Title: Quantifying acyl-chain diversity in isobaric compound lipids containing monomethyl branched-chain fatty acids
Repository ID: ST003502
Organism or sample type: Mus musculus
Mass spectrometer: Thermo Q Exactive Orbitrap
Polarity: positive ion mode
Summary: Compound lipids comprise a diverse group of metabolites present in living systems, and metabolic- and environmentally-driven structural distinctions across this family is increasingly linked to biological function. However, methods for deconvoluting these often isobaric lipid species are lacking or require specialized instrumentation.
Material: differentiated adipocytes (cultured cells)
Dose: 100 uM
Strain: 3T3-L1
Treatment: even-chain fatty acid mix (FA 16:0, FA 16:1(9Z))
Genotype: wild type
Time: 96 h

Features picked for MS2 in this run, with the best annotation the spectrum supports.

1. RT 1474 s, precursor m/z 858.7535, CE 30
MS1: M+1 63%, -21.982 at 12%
weak, below 10%: [71.0853 [C5H11+]; 97.0646 [C6H9O+]; 177.1637 [C13H21+]; 219.2104 [C16H27+]; 245.2269; 549.4896]
medium, 10-30%: [79.0541 [C6H7+]; 92.0103; 93.0697 [C7H9+]; 107.0850 [C8H11+]; 111.0800 [C7H11O+]; 111.1165 [C8H15+]; 123.1164 [C9H15+]; 137.1325 [C10H17+]; 149.1322 [C11H17+]; 161.1317 [C12H17+]; 163.1482 [C12H19+]; 237.2216 [C16H29O+]; 251.2371 [C17H31O+]; 325.2726 [C20H37O3+]; 547.4691 [C35H63O4+]; 559.4694 [C36H63O4+]; 575.5001 [C37H67O4+]]
strong, 30-70%: [67.0541 [C5H7+]; 69.0697 [C5H9+]; 83.0851 [C6H11+]; 97.1008 [C7H13+]; 109.1009 [C8H13+]; 121.1010 [C9H13+]; 135.1166 [C10H15+]; 311.2563 [C19H35O3+]; 573.4845 [C37H65O4+]]
very strong, above 70% of base peak: [81.0697 [C6H9+]; 95.0852 [C7H11+]; 561.4857 [C36H65O4+]; 587.5032 [C38H67O4+]]
ID: triacylglycerol; TG 51:4; C54H96O6; [M+NH4]+. Only the total of carbons and double bonds is known.

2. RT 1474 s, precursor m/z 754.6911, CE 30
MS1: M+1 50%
weak, below 10%: [55.0468; 55.0491; 55.0544 [C4H7+]; 85.0645; 86.0007; 92.0086; 99.1168; 151.1479; 183.1741 [C12H23O+]; 197.1899 [C13H25O+]; 211.2056 [C14H27O+]; 221.2249; 239.2373 [C16H31O+]; 286.8202; 398.1217; 467.4113]
medium, 10-30%: [67.0542 [C5H7+]; 69.0699 [C5H9+]; 97.1011 [C7H13+]; 111.1170 [C8H15+]; 123.1165 [C9H15+]; 137.1325 [C10H17+]; 225.2221; 523.4734; 551.4993]
strong, 30-70%: [71.0854 [C5H11+]; 81.0696 [C6H9+]; 83.0853 [C6H11+]; 85.1010 [C6H13+]; 95.0853 [C7H11+]; 109.1009 [C8H13+]; 509.4548 [C32H61O4+]; 537.4858 [C34H65O4+]]
very strong, above 70% of base peak: [57.0701 [C4H9+]; 481.4238 [C30H57O4+]; 495.4413]
ID: Level 3: TG 43:0 | C46H88O6 | [M+NH4]+. Only the total of carbons and double bonds is known.

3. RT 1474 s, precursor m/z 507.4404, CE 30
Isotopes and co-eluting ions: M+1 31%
weak, below 10%: [83.8830; 100.8495]
medium, 10-30%: [79.0542 [C6H7+]; 85.1009 [C6H13+]; 92.0045; 93.0695 [C7H9+]; 107.0855 [C8H11+]; 123.1164 [C9H15+]; 135.1167 [C10H15+]; 303.9837; 395.3763; 433.2181; 446.0974]
strong, 30-70%: [55.0543 [C4H7+]; 67.0541 [C5H7+]; 69.0698 [C5H9+]; 71.0856 [C5H11+]; 81.0697 [C6H9+]; 83.0851 [C6H11+]; 97.1010 [C7H13+]; 109.1009 [C8H13+]; 121.1012 [C9H13+]]
very strong, above 70% of base peak: [57.0700 [C4H9+]; 92.0110; 95.0852 [C7H11+]; 507.4381 [C32H59O4+ (precursor)]]
ID: The ion is C32H59O4+. Possibly formed in the source. Confidence 0.98.

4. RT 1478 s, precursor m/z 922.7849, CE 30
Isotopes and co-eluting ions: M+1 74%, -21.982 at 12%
medium, 10-30%: [92.0107; 111.1161 [C8H15+]; 117.0695 [C9H9+]; 123.1165 [C9H15+]; 147.1167 [C11H15+]; 149.1321 [C11H17+]; 159.1170 [C12H15+]; 161.1323 [C12H17+]; 171.1165 [C13H15+]; 173.1323 [C13H17+]; 201.1629 [C15H21+]; 237.2214 [C16H29O+]; 311.2572 [C19H35O3+]; 313.2504; 339.2878 [C21H39O3+]]
strong, 30-70%: [67.0542 [C5H7+]; 69.0698 [C5H9+]; 79.0541 [C6H7+]; 83.0852 [C6H11+]; 91.0539 [C7H7+]; 93.0699 [C7H9+]; 97.1010 [C7H13+]; 105.0696 [C8H9+]; 107.0852 [C8H11+]; 109.1009 [C8H13+]; 119.0851 [C9H11+]; 131.0853 [C10H11+]; 133.1012 [C10H13+]; 135.1167 [C10H15+]; 145.1012 [C11H13+]; 623.5023 [C41H67O4+]; 651.5368]
very strong, above 70% of base peak: [81.0697 [C6H9+]; 95.0852 [C7H11+]; 121.1009 [C9H13+]; 575.5035 [C37H67O4+]]
ID: triacylglycerol; TG 56:7; C59H100O6; [M+NH4]+. Only the total of carbons and double bonds is known.

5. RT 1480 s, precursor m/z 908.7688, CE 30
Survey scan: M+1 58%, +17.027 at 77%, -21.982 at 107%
weak, below 10%: [88.1117; 102.1270; 550.2166; 702.6266]
medium, 10-30%: [79.0542 [C6H7+]; 83.0851 [C6H11+]; 85.1010 [C6H13+]; 91.0540 [C7H7+]; 93.0698 [C7H9+]; 97.1010 [C7H13+]; 105.0698 [C8H9+]; 107.0855 [C8H11+]; 111.1165 [C8H15+]; 117.0697 [C9H9+]; 119.0859 [C9H11+]; 123.1164 [C9H15+]; 129.0691 [C10H9+]; 131.0849 [C10H11+]; 135.1166 [C10H15+]; 143.8397; 145.1011 [C11H13+]; 157.1002 [C12H13+]; 225.2208 [C15H29O+]; 299.2557; 506.3673; 547.4899 [C32H67O6+]; 649.5162 [C43H69O4+]; 771.4862]
strong, 30-70%: [67.0541 [C5H7+]; 69.0697 [C5H9+]; 71.0852 [C5H11+]; 81.0698 [C6H9+]; 95.0850 [C7H11+]; 109.1008 [C8H13+]; 121.1011 [C9H13+]]
very strong, above 70% of base peak: [563.5019 [C36H67O4+]]
ID: Tentative composition C58H102NO6+.

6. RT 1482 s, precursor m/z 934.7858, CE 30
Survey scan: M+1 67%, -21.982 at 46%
medium, 10-30%: [79.0542 [C6H7+]; 83.0854 [C6H11+]; 91.0540 [C7H7+]; 97.1011 [C7H13+]; 103.1311; 105.0699 [C8H9+]; 109.1006 [C8H13+]; 117.0696 [C9H9+]; 119.0853 [C9H11+]; 127.0449; 131.0847 [C10H11+]; 133.1009 [C10H13+]; 135.1167 [C10H15+]; 145.1013 [C11H13+]; 149.1320 [C11H17+]; 266.3268; 355.9285; 480.7543; 780.2996]
strong, 30-70%: [67.0541 [C5H7+]; 69.0697 [C5H9+]; 81.0698 [C6H9+]; 93.0698 [C7H9+]; 95.0852 [C7H11+]; 121.1015 [C9H13+]]
very strong, above 70% of base peak: [102.1274; 589.5204 [C41H67NO+•]]
ID: The ion is C60H104NO6+. Class: Glycerolipids. Confidence 0.98.

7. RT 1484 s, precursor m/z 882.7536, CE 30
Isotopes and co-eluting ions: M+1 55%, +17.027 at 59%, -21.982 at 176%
weak, below 10%: [129.0699 [C10H9+]; 199.1485 [C15H19+]; 269.2253 [C20H29+]; 293.2259 [C22H29+]]
medium, 10-30%: [67.0541 [C5H7+]; 69.0697 [C5H9+]; 79.0541 [C6H7+]; 83.0852 [C6H11+]; 91.0543 [C7H7+]; 92.0058; 92.0115; 93.0698 [C7H9+]; 97.1010 [C7H13+]; 105.0698 [C8H9+]; 117.0698 [C9H9+]; 119.0854 [C9H11+]; 121.1011 [C9H13+]; 123.1165 [C9H15+]; 131.0855 [C10H11+]; 133.1004 [C10H13+]; 137.1320 [C10H17+]; 145.1006 [C11H13+]; 157.1011 [C12H13+]; 171.1167 [C13H15+]; 173.1331; 225.2207 [C15H29O+]; 239.2353; 311.2362 [C22H31O+]; 609.4803; 623.5009 [C41H67O4+]]
strong, 30-70%: [71.0855 [C5H11+]; 81.0697 [C6H9+]; 85.1009 [C6H13+]; 109.1011 [C8H13+]]
very strong, above 70% of base peak: [95.0852 [C7H11+]; 537.4878 [C34H65O4+]]
ID: Tentative composition C56H100NO6+.

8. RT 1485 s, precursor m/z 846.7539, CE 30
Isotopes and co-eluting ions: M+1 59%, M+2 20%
weak, below 10%: [63.9450; 71.0854; 79.0541 [C6H7+]; 85.0648; 85.1009; 92.0082; 97.0646; 99.0803; 107.0851 [C8H11+]; 111.0803; 137.1326 [C10H17+]; 139.1116; 153.1268; 163.1482; 165.1637; 219.2093 [C16H27+]; 247.2425; 265.2526 [C18H33O+]; 311.2571 [C19H35O3+]; 561.4841]
medium, 10-30%: [67.0542 [C5H7+]; 93.0698 [C7H9+]; 97.1009 [C7H13+]; 109.1009 [C8H13+]; 111.1164 [C8H15+]; 121.1009 [C9H13+]; 123.1169 [C9H15+]; 135.1165 [C10H15+]; 149.1323 [C11H17+]; 237.2211 [C16H29O+]]
strong, 30-70%: [69.0698 [C5H9+]; 81.0698 [C6H9+]; 83.0852 [C6H11+]; 95.0852 [C7H11+]; 547.4696 [C35H63O4+]]
very strong, above 70% of base peak: [575.5020 [C37H67O4+]]
ID: Lipid: TG 50:3 (C53H96O6, [M+NH4]+). Only the total of carbons and double bonds is known.

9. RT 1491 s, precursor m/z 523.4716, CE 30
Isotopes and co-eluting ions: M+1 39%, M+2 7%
weak, below 10%: [76.9823; 85.0644; 92.0078; 113.1320; 121.1003; 165.1626; 173.0512; 211.2055 [C14H27O+]; 239.2370 [C16H31O+]; 269.7665; 269.9518; 402.0150; 408.3492]
medium, 10-30%: [55.0544 [C4H7+]; 67.0541 [C5H7+]; 69.0697 [C5H9+]; 83.0853 [C6H11+]; 97.1006 [C7H13+]; 111.1164 [C8H15+]; 123.1166 [C9H15+]; 137.1326 [C10H17+]]
strong, 30-70%: [81.0697 [C6H9+]; 85.1009 [C6H13+]; 109.1009 [C8H13+]]
very strong, above 70% of base peak: [57.0699 [C4H9+]; 71.0854 [C5H11+]; 95.0852 [C7H11+]; 523.4690 [C33H63O4+ (precursor)]]
ID: The ion is C33H63O4+. Class: Glycerolipids. Confidence 1.00.

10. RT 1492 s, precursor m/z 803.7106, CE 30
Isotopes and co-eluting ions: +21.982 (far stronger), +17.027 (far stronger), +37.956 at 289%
weak, below 10%: [64.9757; 65.9093; 79.0536 [C6H7+]; 92.0501; 111.1165 [C8H15+]; 149.1319 [C11H17+]; 149.9553; 163.1480 [C12H19+]; 165.9722; 190.8470; 269.8468; 325.7270; 330.2923; 340.7865]
medium, 10-30%: [71.0854 [C5H11+]; 85.1010 [C6H13+]; 92.0085; 93.0698 [C7H9+]; 97.1009 [C7H13+]; 107.0855 [C8H11+]; 109.1010 [C8H13+]; 123.1165 [C9H15+]; 137.1315 [C10H17+]; 219.2101 [C16H27+]; 237.2213 [C16H29O+]; 313.2720 [C19H37O3+]]
strong, 30-70%: [57.0699 [C4H9+]; 67.0541 [C5H7+]; 69.0697 [C5H9+]; 81.0698 [C6H9+]; 83.0851 [C6H11+]; 121.1008 [C9H13+]; 135.1165 [C10H15+]; 547.4676]
very strong, above 70% of base peak: [95.0852 [C7H11+]; 549.4856 [C35H65O4+]]
ID: C51H95O6+; most likely C51H94O6 as [M+H]+. No structure assigned. Class: Glycerolipids. Confidence 0.94.

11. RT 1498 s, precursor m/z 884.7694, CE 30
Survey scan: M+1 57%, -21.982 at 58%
weak, below 10%: [159.1174; 189.1640 [C14H21+]]
medium, 10-30%: [79.0542 [C6H7+]; 85.1010 [C6H13+]; 93.0697 [C7H9+]; 97.1009 [C7H13+]; 105.0696 [C8H9+]; 107.0855 [C8H11+]; 117.0698 [C9H9+]; 123.1167 [C9H15+]; 131.0852 [C10H11+]; 133.1010 [C10H13+]; 135.1165 [C10H15+]; 145.1003 [C11H13+]; 147.1167 [C11H15+]; 161.1320 [C12H17+]; 171.1163 [C13H15+]; 185.1318 [C14H17+]; 269.2260 [C20H29+]; 287.2352 [C20H31O+]; 299.2563 [C18H35O3+]; 313.2734 [C19H37O3+]; 325.2744 [C23H35N+•]; 339.2895 [C21H39O3+]]
strong, 30-70%: [67.0542 [C5H7+]; 69.0698 [C5H9+]; 71.0854 [C5H11+]; 81.0697 [C6H9+]; 83.0851 [C6H11+]; 91.0539 [C7H7+]; 95.0852 [C7H11+]; 109.1009 [C8H13+]; 119.0852 [C9H11+]; 121.1010 [C9H13+]; 203.1785 [C15H23+]]
very strong, above 70% of base peak: [563.5022 [C36H67O4+]]
ID: [M+NH4]+ of TG 53:5, C56H98O6 (rule-based lipid annotation). Sum composition; the individual chains are not resolved.

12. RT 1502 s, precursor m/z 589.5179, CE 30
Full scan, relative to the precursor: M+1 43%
weak, below 10%: [53.9912; 116.0390]
medium, 10-30%: [71.0852 [C5H11+]; 79.0541 [C6H7+]; 85.1007 [C6H13+]; 92.0085; 93.0698 [C7H9+]; 107.0854 [C8H11+]; 111.1166 [C8H15+]; 123.1166 [C9H15+]; 137.1315 [C10H17+]; 149.1326 [C11H17+]; 163.1472 [C12H19+]; 172.7991; 219.2776; 239.0142; 251.2374; 265.2523 [C18H33O+]]
strong, 30-70%: [55.0543 [C4H7+]; 57.0701 [C4H9+]; 67.0542 [C5H7+]; 97.1010 [C7H13+]; 109.1007 [C8H13+]; 121.1007 [C9H13+]; 135.1163 [C10H15+]]
very strong, above 70% of base peak: [69.0697 [C5H9+]; 81.0697 [C6H9+]; 83.0852 [C6H11+]; 95.0852 [C7H11+]; 589.5186 [C38H69O4+ (precursor)]]
ID: The ion is C38H69O4+. Class: Glycerolipids. Confidence 0.99.

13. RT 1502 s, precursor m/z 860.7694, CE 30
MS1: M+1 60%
weak, below 10%: [71.0854 [C5H11+]; 79.0541 [C6H7+]; 85.1013 [C6H13+]; 92.0078; 111.0804 [C7H11O+]; 113.0965 [C7H13O+]; 151.1483 [C11H19+]; 153.1271 [C10H17O+]; 163.1483 [C12H19+]; 219.2097 [C16H27+]; 233.2272; 247.2429; 311.2578 [C19H35O3+]; 339.2882 [C21H39O3+]; 547.4692 [C35H63O4+]]
medium, 10-30%: [93.0696 [C7H9+]; 107.0855 [C8H11+]; 109.1010 [C8H13+]; 111.1165 [C8H15+]; 123.1166 [C9H15+]; 137.1324 [C10H17+]; 149.1321 [C11H17+]; 237.2207 [C16H29O+]; 251.2366 [C17H31O+]; 265.2530]
strong, 30-70%: [67.0542 [C5H7+]; 69.0698 [C5H9+]; 81.0698 [C6H9+]; 83.0854 [C6H11+]; 95.0853 [C7H11+]; 97.1010 [C7H13+]; 121.1010 [C9H13+]; 135.1167 [C10H15+]]
very strong, above 70% of base peak: [561.4844 [C36H65O4+]; 575.5012 [C37H67O4+]; 589.5184 [C38H69O4+]]
ID: [M+NH4]+ of TG 51:3, C54H98O6 (rule-based lipid annotation).

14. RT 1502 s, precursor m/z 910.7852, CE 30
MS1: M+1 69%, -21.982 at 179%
medium, 10-30%: [85.1012 [C6H13+]; 111.1166 [C8H15+]; 117.0697 [C9H9+]; 123.1170 [C9H15+]; 145.1005 [C11H13+]; 159.1161 [C12H15+]; 171.1166 [C13H15+]; 173.1322 [C13H17+]; 201.1630 [C15H21+]; 203.1800; 313.2513 [C22H33O+]; 589.5168 [C38H69O4+]; 611.4949; 623.5006 [C41H67O4+]; 625.5137; 637.5109]
strong, 30-70%: [67.0541 [C5H7+]; 69.0699 [C5H9+]; 71.0854 [C5H11+]; 79.0540 [C6H7+]; 83.0852 [C6H11+]; 91.0540 [C7H7+]; 92.0085; 93.0698 [C7H9+]; 97.1012 [C7H13+]; 105.0697 [C8H9+]; 107.0850 [C8H11+]; 109.1008 [C8H13+]; 119.0849 [C9H11+]; 121.1012 [C9H13+]; 131.0852 [C10H11+]; 133.1008 [C10H13+]; 135.1165 [C10H15+]]
very strong, above 70% of base peak: [81.0697 [C6H9+]; 95.0852 [C7H11+]; 563.5037 [C36H67O4+]]
ID: C58H104NO6+; most likely C58H100O6 as [M+NH4]+. No structure assigned. Class: Glycerolipids. Confidence 0.97.

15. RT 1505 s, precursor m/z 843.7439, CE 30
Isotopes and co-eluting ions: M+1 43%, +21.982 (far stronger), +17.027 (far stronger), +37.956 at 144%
medium, 10-30%: [69.9402; 80.0130; 93.0698 [C7H9+]; 149.1335]
strong, 30-70%: [67.0541 [C5H7+]; 69.0697 [C5H9+]; 81.0697 [C6H9+]; 85.1010 [C6H13+]; 92.0110; 97.1010 [C7H13+]; 107.0854 [C8H11+]; 109.1010 [C8H13+]; 123.1171 [C9H15+]; 135.1162 [C10H15+]; 152.8217; 209.1196; 561.4843 [C36H65O4+]; 575.5000 [C37H67O4+]]
very strong, above 70% of base peak: [83.0853 [C6H11+]; 95.0853 [C7H11+]; 121.1015 [C9H13+]]
ID: C54H99O6+; most likely C54H98O6 as [M+H]+. No structure assigned. Class: Glycerolipids. Confidence 0.90.

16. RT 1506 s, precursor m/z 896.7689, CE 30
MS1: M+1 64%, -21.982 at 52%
weak, below 10%: [129.0688 [C10H9+]; 133.1007 [C10H13+]; 143.0857 [C11H11+]; 157.1002 [C12H13+]; 171.1169 [C13H15+]; 173.1322 [C13H17+]; 185.1321 [C14H17+]; 201.1639 [C15H21+]; 293.2249 [C22H29+]; 311.2365 [C22H31O+]]
medium, 10-30%: [67.0541 [C5H7+]; 69.0697 [C5H9+]; 79.0541 [C6H7+]; 91.0538 [C7H7+]; 92.0078; 93.0697 [C7H9+]; 97.1010 [C7H13+]; 105.0698 [C8H9+]; 107.0852 [C8H11+]; 117.0697 [C9H9+]; 119.0852 [C9H11+]; 121.1011 [C9H13+]; 123.1167 [C9H15+]; 131.0853 [C10H11+]; 145.1004 [C11H13+]; 159.1163 [C12H15+]; 239.2366 [C16H31O+]; 313.2716]
strong, 30-70%: [71.0854 [C5H11+]; 81.0698 [C6H9+]; 83.0852 [C6H11+]; 85.1009 [C6H13+]; 95.0852 [C7H11+]; 109.1009 [C8H13+]; 623.5016 [C41H67O4+]]
very strong, above 70% of base peak: [551.5007 [C35H67O4+]]
ID: Lipid: TG 54:6 (C57H98O6, [M+NH4]+). Sum composition; the individual chains are not resolved.

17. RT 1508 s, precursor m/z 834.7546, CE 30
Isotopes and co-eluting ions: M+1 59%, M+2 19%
weak, below 10%: [79.0541 [C6H7+]; 92.0102; 111.0803; 125.1324 [C9H17+]; 151.1478 [C11H19+]; 163.1481 [C12H19+]; 219.2103 [C16H27+]; 225.2210; 239.2368 [C16H31O+]; 251.2372 [C17H31O+]; 265.2523 [C18H33O+]; 311.2576 [C19H35O3+]]
medium, 10-30%: [67.0541 [C5H7+]; 71.0854 [C5H11+]; 85.1009 [C6H13+]; 93.0697 [C7H9+]; 107.0849 [C8H11+]; 111.1164 [C8H15+]; 123.1166 [C9H15+]; 135.1165 [C10H15+]; 137.1322 [C10H17+]; 149.1325 [C11H17+]; 237.2216 [C16H29O+]; 547.4691 [C35H63O4+]; 575.5011 [C37H67O4+]]
strong, 30-70%: [69.0697 [C5H9+]; 81.0697 [C6H9+]; 83.0852 [C6H11+]; 95.0852 [C7H11+]; 97.1010 [C7H13+]; 109.1008 [C8H13+]; 121.1009 [C9H13+]; 535.4715 [C34H63O4+]; 549.4860 [C35H65O4+]; 561.4849 [C36H65O4+]]
very strong, above 70% of base peak: [563.5024 [C36H67O4+]]
ID: [M+NH4]+ of TG 49:2, C52H96O6 (rule-based lipid annotation). Sum composition; the individual chains are not resolved.

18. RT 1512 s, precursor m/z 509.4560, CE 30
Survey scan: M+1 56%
weak, below 10%: [65.0463; 92.0085; 93.0367; 111.1164 [C8H15+]; 285.2145; 330.3925; 388.9048]
medium, 10-30%: [55.0542 [C4H7+]; 67.0541 [C5H7+]; 69.0698 [C5H9+]; 83.0852 [C6H11+]; 97.1009 [C7H13+]; 123.1165 [C9H15+]; 137.1320 [C10H17+]; 211.2055 [C14H27O+]; 225.2209 [C15H29O+]]
strong, 30-70%: [81.0697 [C6H9+]; 85.1010 [C6H13+]; 95.0852 [C7H11+]; 109.1007 [C8H13+]; 509.4555 [C32H61O4+ (precursor)]]
very strong, above 70% of base peak: [57.0700 [C4H9+]; 71.0854 [C5H11+]]
ID: The ion is C32H61O4+. Class: Glycerolipids. Confidence 0.92.
